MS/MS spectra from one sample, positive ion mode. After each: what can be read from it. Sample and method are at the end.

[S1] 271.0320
major (>15%): 92.0502 [C6H6N+ from *c1ccc(N)cc1] / 108.0452 [C6H6NO+] / 156.0119 [C6H6NO2S+ from *S(=O)(=O)c1ccc(N)cc1]
minor (<15%): 93.0538 / 109.0482 / 110.0605 [C6H8NO+] / 116.0283 [C3H6N3S+] / 157.0158 / 158.0098 / 177.9737
-> C9H10N4O2S2, seen as [M+H]+. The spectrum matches sulfamethizole, O=S(=O)(Nc1nnc(C)s1)c1ccc(N)cc1 (MSI level 2). Belongs to Benzenoids / Benzene and substituted derivatives. Retention 2.6 min.

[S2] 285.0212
major (>15%): 92.0502 [C6H6N+ from *c1ccc(N)cc1] / 108.0450 [C6H6NO+] / 156.0119 [C6H6NO2S+ from *S(=O)(=O)c1ccc(N)cc1]
minor (<15%): 65.0403 / 93.0532 / 109.0478 / 110.0605 [C6H8NO+] / 130.0172 [C4H5ClN3+ from *Nc1ccc(Cl)nn1] / 132.0138 / 157.0145
-> Sulfachloropyridazine, C10H9ClN4O2S, [M+H]+, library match (level 2). SMILES Nc1ccc(S(=O)(=O)Nc2ccc(Cl)nn2)cc1 Stereochemistry is not determined. Retention 3.0 min.

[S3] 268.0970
major (>15%): 184.1124 [C13H14N+ loss of C3O3] / 212.1073 [C14H14NO+ loss of C2O2] / 268.0970 [C16H14NO3+ (precursor)]
minor (<15%): 156.0819 / 184.0755 / 185.1163 / 196.1131 [C14H14N+ loss of C2O3] / 213.1101 / 214.1140 / 240.1025
-> Composition C16H14NO3+; not identified further. Class: Coumarins and derivatives. May be an in-source fragment. (p = 0.99). Retention 5.6 min.

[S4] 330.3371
major (>15%): 330.3369 [C20H44NO2+ (precursor)]
minor (<15%): 70.0667 / 88.0769 / 102.0923 / 106.0865 / 113.9646 / 268.3009 [C18H38N+ loss of C2H6O2] / 286.3081 / 312.3260 [C20H42NO+ loss of H2O] / 313.3297
-> Composition C20H44NO2+; not identified further. (p = 1.00). Retention 6.4 min.

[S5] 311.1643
major (>15%): 135.0446 [C8H7O2+ methylenedioxybenzyl or methoxybenzoyl] / 161.0961 [C11H13O+ from *C(=O)c1ccc(C(C)(C)C)cc1] / 162.1004
minor (<15%): 84.9607 / 136.0488 / 146.0710 / 161.1310 / 177.0504 / 311.1631 [C20H23O3+ (precursor)]
-> C20H22O3, seen as [M+H]+. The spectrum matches Avobenzone, COc1ccc(C(=O)CC(=O)c2ccc(C(C)(C)C)cc2)cc1 (MSI level 2). Class: Phenylpropanoids and polyketides / Linear 1,3-diarylpropanoids. Retention 7.7 min.

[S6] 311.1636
major (>15%): 135.0450 [C8H7O2+ methylenedioxybenzyl or methoxybenzoyl] / 161.0968 [C11H13O+ from *C(=O)c1ccc(C(C)(C)C)cc1]
minor (<15%): 80.9491 / 135.9290 / 136.0461 / 162.1001 / 177.0551 [C10H9O3+ from *C(=O)CC(=O)c1ccc(OC)cc1] / 180.9568 / 311.1678 [C20H23O3+ (precursor)]
-> Neutral formula C20H22O3 ([M+H]+); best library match Avobenzone, SMILES COc1ccc(C(=O)CC(=O)c2ccc(C(C)(C)C)cc2)cc1. Retention 7.8 min.

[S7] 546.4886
major (>15%): 528.4779 [C35H62NO2+ loss of H2O] / 546.4885 [C35H64NO3+ (precursor)]
minor (<15%): 510.4778 / 529.4826 / 543.3997
-> Composition C35H64NO3+; not identified further. (p = 0.94). Retention 8.6 min.
Structure candidates for C35H63NO3 [M+H]+, most likely first: C#CC(O)(CCCCCCCC(C)CCCC(C)C)CCC1C(O)C(C)C(C)C2C1OC1CCCCC1N2C 0.11 | other 0.89

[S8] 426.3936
major (>15%): 138.1288 / 166.1221 [C10H16NO+] / 184.1329 [C10H18NO2+] / 240.2683 [C16H34N+] / 242.2847 [C16H36N+] / 243.2859 / 380.3873 [C25H50NO+ loss of CH2O2] / 408.3835 [C26H50NO2+ loss of H2O]
minor (<15%): 185.1376 / 409.3813
-> Likely formula C26H51NO3 ([M+H]+, ion C26H52NO3+). Class: Fatty Acyls. (p = 0.99). Retention 8.6 min.
Structure candidates for C26H51NO3 [M+H]+, most likely first: CCCCCCCCCCCCCCCCNC(=O)CCCCCCCCC(=O)O (in silico) 0.18 | other 0.82

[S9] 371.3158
major (>15%): 101.0605 [C5H9O2+] / 111.0448 [C6H7O2+] / 129.0552 [C6H9O3+] / 368.4250 / 369.4279
minor (<15%): 83.0506 / 102.0627 / 112.0476 / 130.0584 / 147.0650 [C6H11O4+]
-> Tentative: Di(2-ethylhexyl) adipate (C22H42O4, [M+H]+), CCCCC(CC)COC(=O)CCCCC(=O)OCC(CC)CCCC, or a close isomer. Retention 9.2 min.

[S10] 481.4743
major (>15%): 226.2170 [C14H28NO+] / 227.2206 / 243.2440 [C14H31N2O+] / 281.2943 [C18H37N2+] / 282.2794 [C18H36NO+] / 283.2848 / 299.3055 [C18H39N2O+]
minor (<15%): 225.2338 [C14H29N2+] / 254.2504 / 310.3159
-> Likely formula C30H60N2O2 ([M+H]+, ion C30H61N2O2+). (p = 0.97). Retention 10.0 min.
Structure candidates for C30H60N2O2 [M+H]+, most likely first: CCCCCCCCCCCCCCCC(=O)NCCNC(=O)CCCCCCCCCCC (in silico) 0.18 | other 0.82

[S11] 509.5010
major (>15%): 253.2640 [C16H33N2+] / 254.2484 [C16H32NO+] / 271.2745 [C16H35N2O+] / 282.2796 [C18H36NO+] / 283.2826 / 299.3050 [C18H39N2O+] / 393.2975
minor (<15%): 226.2174 [C14H28NO+] / 255.2504 / 281.2957 [C18H37N2+]
-> Likely formula C32H64N2O2 ([M+H]+, ion C32H65N2O2+). Class: Fatty Acyls. (p = 0.94). Retention 10.6 min.
Structure candidates for C32H64N2O2 [M+H]+, most likely first: N-[2-(tetradecanoylamino)ethyl]hexadecanamide, CCCCCCCCCCCCCCCC(=O)NCCNC(=O)CCCCCCCCCCCCC 0.50 | other 0.50

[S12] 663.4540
major (>15%): 439.2023 [C26H32O4P+] / 440.2071 / 495.2674 [C30H40O4P+] / 496.2684 / 551.3278 [C34H48O4P+] / 552.3353 [C34H49O4P+•] / 607.3939 [C38H56O4P+ loss of C4H8] / 608.4009 [C38H57O4P+•] / 661.5760
minor (<15%): 663.4545 [C42H64O4P+ (precursor)]
-> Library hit: Tris(2,4-di-tert-butylphenyl)phosphate; C42H63O4P; [M+H]+; CC(C)(C)c1ccc(OP(=O)(Oc2ccc(C(C)(C)C)cc2C(C)(C)C)Oc2ccc(C(C)(C)C)cc2C(C)(C)C)c(C(C)(C)C)c1. Retention 11.2 min.

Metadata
Organism or sample type: Acinonyx jubatus
Acquired on: maXis
Preparation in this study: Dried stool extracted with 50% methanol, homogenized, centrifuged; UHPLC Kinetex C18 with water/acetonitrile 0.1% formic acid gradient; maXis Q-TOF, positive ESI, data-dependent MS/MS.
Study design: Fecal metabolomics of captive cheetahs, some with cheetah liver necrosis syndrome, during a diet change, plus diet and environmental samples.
Run type: standard
Dataset: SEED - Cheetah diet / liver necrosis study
Tags: cheetah, liver, diet, food, fecal
